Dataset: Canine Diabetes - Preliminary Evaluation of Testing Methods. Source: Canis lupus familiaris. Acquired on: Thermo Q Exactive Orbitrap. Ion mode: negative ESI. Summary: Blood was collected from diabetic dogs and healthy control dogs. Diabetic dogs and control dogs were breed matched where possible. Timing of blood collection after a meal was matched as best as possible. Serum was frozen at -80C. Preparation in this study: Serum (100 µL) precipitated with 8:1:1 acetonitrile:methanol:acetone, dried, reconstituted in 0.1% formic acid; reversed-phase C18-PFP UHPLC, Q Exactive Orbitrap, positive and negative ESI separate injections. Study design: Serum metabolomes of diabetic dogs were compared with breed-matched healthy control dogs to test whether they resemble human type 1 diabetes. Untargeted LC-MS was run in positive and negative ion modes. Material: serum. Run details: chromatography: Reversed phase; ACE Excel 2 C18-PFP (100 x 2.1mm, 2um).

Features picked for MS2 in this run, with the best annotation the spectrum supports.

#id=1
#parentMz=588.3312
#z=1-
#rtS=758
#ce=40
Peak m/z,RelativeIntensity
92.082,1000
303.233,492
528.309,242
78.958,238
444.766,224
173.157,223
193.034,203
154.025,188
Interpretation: Lipid: LPC 20:4 (C28H50NO7P, [M+HCOO]-).
Annotated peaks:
  78.958: O3P-
  303.233: C20H31O2-
  528.309: C27H47NO7P-

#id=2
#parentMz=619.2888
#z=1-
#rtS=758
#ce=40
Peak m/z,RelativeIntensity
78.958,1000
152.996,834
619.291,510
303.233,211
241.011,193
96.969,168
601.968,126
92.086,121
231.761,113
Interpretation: Lipid: LPI 20:4 (C29H49O12P, [M-H]-).
Annotated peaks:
  78.958: O3P-
  96.969: H2O4P-
  152.996: C3H6O5P-
  241.011: C6H10O8P-
  303.233: C20H31O2-
  619.291: C29H48O12P- precursor

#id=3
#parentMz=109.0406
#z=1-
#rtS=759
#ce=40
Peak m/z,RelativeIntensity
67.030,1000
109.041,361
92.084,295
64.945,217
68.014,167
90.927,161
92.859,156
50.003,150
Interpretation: Ion C5H5N2O-, likely [M-H]- of C5H6N2O; structure open. Estimated probability 0.94.
Annotated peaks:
  50.003: C3N-
  67.030: C3H3N2-
  68.014: C3H2NO-
  109.041: C5H5N2O- precursor

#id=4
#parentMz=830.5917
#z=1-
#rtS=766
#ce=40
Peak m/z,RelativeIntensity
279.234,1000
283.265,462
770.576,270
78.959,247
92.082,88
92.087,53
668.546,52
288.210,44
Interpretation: Ion C45H85NO10P-, likely [M+HCOO]- of C44H84NO8P; structure open. Class: Glycerophospholipids. Estimated probability 0.99.
Annotated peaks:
  78.959: O3P-
  279.234: C18H31O2-
  283.265: C18H35O2-
  668.546: C39H74NO7-

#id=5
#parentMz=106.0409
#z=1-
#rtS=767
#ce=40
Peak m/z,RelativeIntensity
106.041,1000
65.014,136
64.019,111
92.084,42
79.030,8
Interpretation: Ion C5H4N3-, likely [M-H]- of C5H5N3; structure open. Estimated probability 0.98.
Annotated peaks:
  64.019: C4H2N-
  65.014: C3HN2-
  79.030: C4H3N2-
  106.041: C5H4N3- precursor
Candidates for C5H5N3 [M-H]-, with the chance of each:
  2-(1-aminoethylidene)propanedinitrile, CC(N)=C(C#N)C#N (0.06)
  CC(CC#N)=NC#N (in silico) (0.05)
  other (0.89)

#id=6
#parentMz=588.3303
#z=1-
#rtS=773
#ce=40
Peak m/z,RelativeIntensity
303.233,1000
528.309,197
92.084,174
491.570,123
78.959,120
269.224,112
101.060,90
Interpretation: Level 3: LPC 20:4 | C28H50NO7P | [M+HCOO]-.
Annotated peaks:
  78.959: O3P-
  303.233: C20H31O2-
  528.309: C27H47NO7P-

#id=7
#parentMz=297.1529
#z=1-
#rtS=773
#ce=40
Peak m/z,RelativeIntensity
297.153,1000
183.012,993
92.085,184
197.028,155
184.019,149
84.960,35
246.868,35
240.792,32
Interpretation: Ion C16H25O3S-, likely [M-H]- of C16H26O3S; structure open. Estimated probability 0.97.
Annotated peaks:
  183.012: C8H7O3S-
  184.019: C8H8O3S-•
  197.028: C9H9O3S-
  297.153: C16H25O3S- precursor
Candidates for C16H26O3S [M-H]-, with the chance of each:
  4-decan-3-ylbenzenesulfonic acid, CCCCCCCC(CC)c1ccc(S(=O)(=O)O)cc1 (0.18)
  4-decan-2-ylbenzenesulfonic acid, CCCCCCCCC(C)c1ccc(S(=O)(=O)O)cc1 (0.07)
  4-decylbenzenesulfonic acid, CCCCCCCCCCc1ccc(S(=O)(=O)O)cc1 (0.05)
  4-decan-5-ylbenzenesulfonic acid, CCCCCC(CCCC)c1ccc(S(=O)(=O)O)cc1 (0.04)
  C10-LAS, CCCCCCC(CCC)c1ccc(S(=O)(=O)O)cc1 (0.04)
  other (0.62)

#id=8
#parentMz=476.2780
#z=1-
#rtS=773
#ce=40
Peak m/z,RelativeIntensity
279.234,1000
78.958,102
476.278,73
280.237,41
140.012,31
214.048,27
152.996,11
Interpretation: Fragments are those of a lysophosphatidylethanolamine. Mass fits LPE 18:2, C23H44NO7P, as [M-H]-.
Annotated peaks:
  78.958: O3P-
  279.234: C18H31O2-
  476.278: C23H43NO7P- precursor

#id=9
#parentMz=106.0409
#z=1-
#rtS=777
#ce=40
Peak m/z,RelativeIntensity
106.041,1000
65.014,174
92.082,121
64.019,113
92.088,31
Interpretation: Ion C5H4N3-, likely [M-H]- of C5H5N3; structure open. Estimated probability 0.96.
Annotated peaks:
  64.019: C4H2N-
  65.014: C3HN2-
  106.041: C5H4N3- precursor
Candidates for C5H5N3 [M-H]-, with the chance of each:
  2-(1-aminoethylidene)propanedinitrile, CC(N)=C(C#N)C#N (0.06)
  CC(CC#N)=NC#N (in silico) (0.05)
  other (0.89)

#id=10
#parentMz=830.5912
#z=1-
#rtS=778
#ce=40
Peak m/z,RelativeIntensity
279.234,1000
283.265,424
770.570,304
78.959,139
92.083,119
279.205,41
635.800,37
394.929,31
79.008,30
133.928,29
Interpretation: PC 18:0_18:2, C44H84NO8P, [M+HCOO]-; phosphatidylcholine by its class-specific fragments.
Annotated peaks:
  78.959: O3P-
  279.234: C18H31O2-
  283.265: C18H35O2-
  770.570: C43H81NO8P-

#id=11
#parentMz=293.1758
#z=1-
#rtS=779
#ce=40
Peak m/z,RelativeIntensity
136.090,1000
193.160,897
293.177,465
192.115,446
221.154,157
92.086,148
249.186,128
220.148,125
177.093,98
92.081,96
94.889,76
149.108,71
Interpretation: Ion C17H25O4-, likely [M-H]- of C17H26O4; structure open. Estimated probability 0.96.
Annotated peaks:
  136.090: C9H12O-•
  192.115: C12H16O2-•
  193.160: C13H21O-
  221.154: C14H21O2-
  249.186: C16H25O2-
  293.177: C17H25O4- precursor

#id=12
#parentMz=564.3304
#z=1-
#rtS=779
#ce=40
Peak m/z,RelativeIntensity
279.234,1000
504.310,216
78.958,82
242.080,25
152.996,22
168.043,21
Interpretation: LPC 18:2, C26H50NO7P, [M+HCOO]-; lysophosphatidylcholine by its class-specific fragments.
Annotated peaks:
  78.958: O3P-
  279.234: C18H31O2-
  504.310: C25H47NO7P-

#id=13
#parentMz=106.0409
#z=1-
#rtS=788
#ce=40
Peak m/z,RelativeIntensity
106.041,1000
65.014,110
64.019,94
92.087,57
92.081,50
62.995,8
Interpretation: Ion C5H4N3-, likely [M-H]- of C5H5N3; structure open. Estimated probability 0.96.
Annotated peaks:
  64.019: C4H2N-
  65.014: C3HN2-
  106.041: C5H4N3- precursor
Candidates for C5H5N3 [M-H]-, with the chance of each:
  2-(1-aminoethylidene)propanedinitrile, CC(N)=C(C#N)C#N (0.06)
  CC(CC#N)=NC#N (in silico) (0.05)
  other (0.89)

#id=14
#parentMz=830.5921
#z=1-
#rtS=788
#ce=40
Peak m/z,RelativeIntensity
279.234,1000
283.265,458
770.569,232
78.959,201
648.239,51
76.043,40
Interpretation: Fragments are those of a phosphatidylcholine. Mass fits PC 18:0_18:2, C44H84NO8P, as [M+HCOO]-.
Annotated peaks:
  78.959: O3P-
  279.234: C18H31O2-
  283.265: C18H35O2-
  770.569: C43H81NO8P-

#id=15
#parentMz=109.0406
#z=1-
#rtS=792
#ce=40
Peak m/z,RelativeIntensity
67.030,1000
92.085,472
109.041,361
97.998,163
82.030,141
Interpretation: Ion C5H5N2O-, likely [M-H]- of C5H6N2O; structure open. Estimated probability 0.97.
Annotated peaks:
  67.030: C3H3N2-
  82.030: C4H4NO-
  109.041: C5H5N2O- precursor
Candidates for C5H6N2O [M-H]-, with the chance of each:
  N-[(Z)-2-cyanoethenyl]acetamide, CC(=O)NC=CC#N (0.43)
  N-(1-cyanoethenyl)acetamide, C=C(C#N)NC(C)=O (0.08)
  other (0.49)

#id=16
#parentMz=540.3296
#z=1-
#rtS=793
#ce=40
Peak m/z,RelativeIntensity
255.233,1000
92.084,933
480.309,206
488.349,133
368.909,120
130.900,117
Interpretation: Level 3: LPC 16:0 | C24H50NO7P | [M+HCOO]-.
Annotated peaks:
  255.233: C16H31O2-
  480.309: C23H47NO7P-

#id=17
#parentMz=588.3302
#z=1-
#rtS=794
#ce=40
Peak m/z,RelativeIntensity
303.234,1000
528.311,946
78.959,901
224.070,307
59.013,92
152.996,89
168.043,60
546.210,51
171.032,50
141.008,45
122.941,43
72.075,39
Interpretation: [M+HCOO]- of LPC 20:4, C28H50NO7P (rule-based lipid annotation).
Annotated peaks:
  59.013: C2H3O2-
  78.959: O3P-
  152.996: C3H6O5P-
  168.043: C4H11NO4P-
  224.070: C7H15NO5P-
  303.234: C20H31O2-
  528.311: C27H47NO7P-

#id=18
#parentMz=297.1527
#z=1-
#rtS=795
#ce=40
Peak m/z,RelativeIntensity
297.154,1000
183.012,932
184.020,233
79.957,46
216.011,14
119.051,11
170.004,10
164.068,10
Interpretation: Ion C16H25O3S-, likely [M-H]- of C16H26O3S; structure open. Class: Benzene and substituted derivatives. Estimated probability 1.00.
Annotated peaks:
  183.012: C8H7O3S-
  184.020: C8H8O3S-•
  297.154: C16H25O3S- precursor
Candidates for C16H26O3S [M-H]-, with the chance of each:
  4-decan-3-ylbenzenesulfonic acid, CCCCCCCC(CC)c1ccc(S(=O)(=O)O)cc1 (0.19)
  4-decan-2-ylbenzenesulfonic acid, CCCCCCCCC(C)c1ccc(S(=O)(=O)O)cc1 (0.07)
  4-decylbenzenesulfonic acid, CCCCCCCCCCc1ccc(S(=O)(=O)O)cc1 (0.05)
  4-decan-5-ylbenzenesulfonic acid, CCCCCC(CCCC)c1ccc(S(=O)(=O)O)cc1 (0.04)
  C10-LAS, CCCCCCC(CCC)c1ccc(S(=O)(=O)O)cc1 (0.04)
  other (0.61)

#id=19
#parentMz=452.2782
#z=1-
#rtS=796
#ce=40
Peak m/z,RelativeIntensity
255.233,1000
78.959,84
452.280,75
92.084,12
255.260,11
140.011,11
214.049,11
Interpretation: Fragments are those of a lysophosphatidylethanolamine. Mass fits LPE 16:0, C21H44NO7P, as [M-H]-.
Annotated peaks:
  78.959: O3P-
  255.233: C16H31O2-
  452.280: C21H43NO7P- precursor

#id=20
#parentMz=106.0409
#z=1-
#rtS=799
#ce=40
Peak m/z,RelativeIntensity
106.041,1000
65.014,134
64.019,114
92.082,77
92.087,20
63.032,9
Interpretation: Ion C5H4N3-, likely [M-H]- of C5H5N3; structure open. Estimated probability 0.97.
Annotated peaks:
  64.019: C4H2N-
  65.014: C3HN2-
  106.041: C5H4N3- precursor
Candidates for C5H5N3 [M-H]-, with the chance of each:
  2-(1-aminoethylidene)propanedinitrile, CC(N)=C(C#N)C#N (0.06)
  CC(CC#N)=NC#N (in silico) (0.05)
  other (0.89)

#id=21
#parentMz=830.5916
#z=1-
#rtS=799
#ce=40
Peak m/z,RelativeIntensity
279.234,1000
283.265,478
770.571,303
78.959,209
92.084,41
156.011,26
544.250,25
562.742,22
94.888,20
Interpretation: Lipid: PC 18:0_18:2 (C44H84NO8P, [M+HCOO]-). Double-bond positions are not determined.
Annotated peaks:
  78.959: O3P-
  279.234: C18H31O2-
  283.265: C18H35O2-
  770.571: C43H81NO8P-

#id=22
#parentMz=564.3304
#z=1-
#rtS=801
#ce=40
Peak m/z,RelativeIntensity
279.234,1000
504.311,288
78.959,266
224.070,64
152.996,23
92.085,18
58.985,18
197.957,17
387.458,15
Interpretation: LPC 18:2, C26H50NO7P, [M+HCOO]-; lysophosphatidylcholine by its class-specific fragments.
Annotated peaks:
  78.959: O3P-
  224.070: C7H15NO5P-
  279.234: C18H31O2-
  504.311: C25H47NO7P-

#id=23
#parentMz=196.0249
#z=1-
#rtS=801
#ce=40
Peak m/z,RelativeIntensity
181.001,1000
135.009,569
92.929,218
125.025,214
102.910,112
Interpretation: Ion C8H6NO5-, likely [M-H]- of C8H7NO5; structure open. Estimated probability 0.99.
Annotated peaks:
  125.025: C6H5O3-
Candidates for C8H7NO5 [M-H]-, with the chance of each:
  5-Nitrovanillin, COc1cc(C=O)cc([N+](=O)[O-])c1O (0.44)
  (4-hydroxy-3-methoxyphenyl)-nitromethanone, COc1cc(C(=O)[N+](=O)[O-])ccc1O (0.07)
  other (0.49)

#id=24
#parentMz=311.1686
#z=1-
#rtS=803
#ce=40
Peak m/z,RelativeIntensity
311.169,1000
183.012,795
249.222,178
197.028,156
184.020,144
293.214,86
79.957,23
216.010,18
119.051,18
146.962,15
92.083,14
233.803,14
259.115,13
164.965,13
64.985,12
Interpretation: Ion C17H27O3S-, likely [M-H]- of C17H28O3S; structure open. Estimated probability 0.96.
Annotated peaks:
  183.012: C8H7O3S-
  184.020: C8H8O3S-•
  197.028: C9H9O3S-
  311.169: C17H27O3S- precursor
Candidates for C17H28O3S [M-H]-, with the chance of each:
  4-undecan-3-ylbenzenesulfonic acid, CCCCCCCCC(CC)c1ccc(S(=O)(=O)O)cc1 (0.13)
  4-undecan-6-ylbenzenesulfonic acid, CCCCCC(CCCCC)c1ccc(S(=O)(=O)O)cc1 (0.11)
  C11-LAS, CCCCCCC(CCCC)c1ccc(S(=O)(=O)O)cc1 (0.07)
  4-undecan-2-ylbenzenesulfonic acid, CCCCCCCCCC(C)c1ccc(S(=O)(=O)O)cc1 (0.07)
  other (0.62)

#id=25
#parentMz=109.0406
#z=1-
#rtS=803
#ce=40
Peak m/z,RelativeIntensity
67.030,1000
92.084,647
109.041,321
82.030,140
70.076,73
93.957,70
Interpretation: Ion C5H5N2O-, likely [M-H]- of C5H6N2O; structure open. Estimated probability 0.96.
Annotated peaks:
  67.030: C3H3N2-
  82.030: C4H4NO-
  109.041: C5H5N2O- precursor
Candidates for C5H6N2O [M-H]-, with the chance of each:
  N-[(Z)-2-cyanoethenyl]acetamide, CC(=O)NC=CC#N (0.43)
  N-(1-cyanoethenyl)acetamide, C=C(C#N)NC(C)=O (0.08)
  other (0.49)
